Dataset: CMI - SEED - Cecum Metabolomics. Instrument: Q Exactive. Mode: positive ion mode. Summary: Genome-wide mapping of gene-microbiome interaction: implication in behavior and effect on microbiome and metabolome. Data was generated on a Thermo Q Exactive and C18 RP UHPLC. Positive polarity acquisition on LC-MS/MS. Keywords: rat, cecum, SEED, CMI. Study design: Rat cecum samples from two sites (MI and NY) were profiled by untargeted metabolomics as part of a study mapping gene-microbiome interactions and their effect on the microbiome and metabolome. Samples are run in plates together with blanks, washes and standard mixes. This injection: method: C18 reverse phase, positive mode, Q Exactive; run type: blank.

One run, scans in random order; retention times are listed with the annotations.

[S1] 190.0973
strong (>30%): 190.0963 [C10H12N3O+ (precursor)]
medium (5-30%): 66.0338 [C4H4N+ loss of C6H8N2O] 84.0441 [C4H6NO+ loss of C6H6N2] 107.0603 [C6H7N2+ loss of C4H5NO] 125.0708 [C6H9N2O+ loss of C4H3N] 148.0863 [C8H10N3+ loss of C2H2O] 148.1114 149.0703 [C8H9N2O+ loss of C2H3N] 149.0816 172.0856
weak (<5%): 53.0659 108.0552 [C5H6N3+ loss of C5H6O] 149.0227 156.9710 173.0814
[S2] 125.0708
strong (>30%): 84.0444 [C4H6NO+ loss of C2H3N] 125.0709 [C6H9N2O+ (precursor)]
weak (<5%): 59.0608 [C2H7N2+ loss of C4H2O] 83.0605 [C4H7N2+ loss of C2H2O] 85.0396 [C3H5N2O+ loss of C3H4] 116.9718
[S3] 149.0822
strong (>30%): 149.0818 [C7H9N4+ (precursor)]
weak (<5%): 66.0340 [C4H4N+ loss of C3H5N3] 67.0294 [C3H3N2+ loss of C4H6N2] 80.0496 [C5H6N+ loss of C2H3N3] 80.9478 107.0604 [C6H7N2+ loss of CH2N2] 107.0722 108.0557 [C5H6N3+ loss of C2H3N] 109.0757 [C6H9N2+ loss of CN2] 110.0839 120.0802 121.0758 122.0708 [C6H8N3+ loss of HCN] 122.0959 126.0659 133.0754
[S4] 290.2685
strong (>30%): 242.2477 [C15H32NO+ loss of CH4O2] 290.2684 [C16H36NO3+ (precursor)]
medium (5-30%): 56.0500 [C3H6N+] 58.0655 [C3H8N+] 74.0603 [C3H8NO+] 88.0756 [C4H10NO+] 122.0810 [C4H12NO3+ loss of C12H24]
weak (<5%): 57.0703 [C4H9+] 118.0858 [C5H12NO2+ loss of C11H24O]
[S5] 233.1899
strong (>30%): 233.1896 [C16H25O+ (precursor)]
medium (5-30%): 57.0703 [C4H9+ loss of C12H16O] 217.1584 [C15H21O+ loss of CH4]
weak (<5%): 66.0937 168.9461 174.1329
[S6] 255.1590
strong (>30%): 195.1378 [C12H19O2+ loss of C2H4O2]
medium (5-30%): 57.0705 [C4H9+ loss of C10H14O4] 84.9599 95.0859 [C7H11+ loss of C7H12O4] 109.1015 [C8H13+ loss of C6H10O4] 137.0966 [C9H13O+ loss of C5H10O3] 139.0754 [C8H11O2+ loss of C6H12O2] 149.1324 [C11H17+ loss of C3H6O4] 151.1483 [C11H19+ loss of C3H4O4] 167.1435 [C11H19O+ loss of C3H4O3] 176.9375 196.1415 204.9334 232.9285 250.9387 255.1580 [C14H23O4+ (precursor)]
weak (<5%): 193.1592 [C13H21O+ loss of CH2O3]

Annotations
S1 (190.0973): Ion C10H12N3O+, likely [M+H]+ of C10H11N3O; structure open. RT 706 s.
Ranked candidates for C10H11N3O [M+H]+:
Cc1cc(C)n2c(=O)cc(C)nc2n1 (in silico), p=10%
none of these, p=90%
S2 (125.0708): The ion is C6H9N2O+. RT 705 s.
S3 (149.0822): The ion is C7H9N4+. RT 707 s.
S4 (290.2685): The ion is C16H36NO3+. RT 308 s.
S5 (233.1899): The ion is C16H25O+. RT 412 s.
S6 (255.1590): Ion C14H23O4+, likely [M+H]+ of C14H22O4; structure open. RT 285 s.
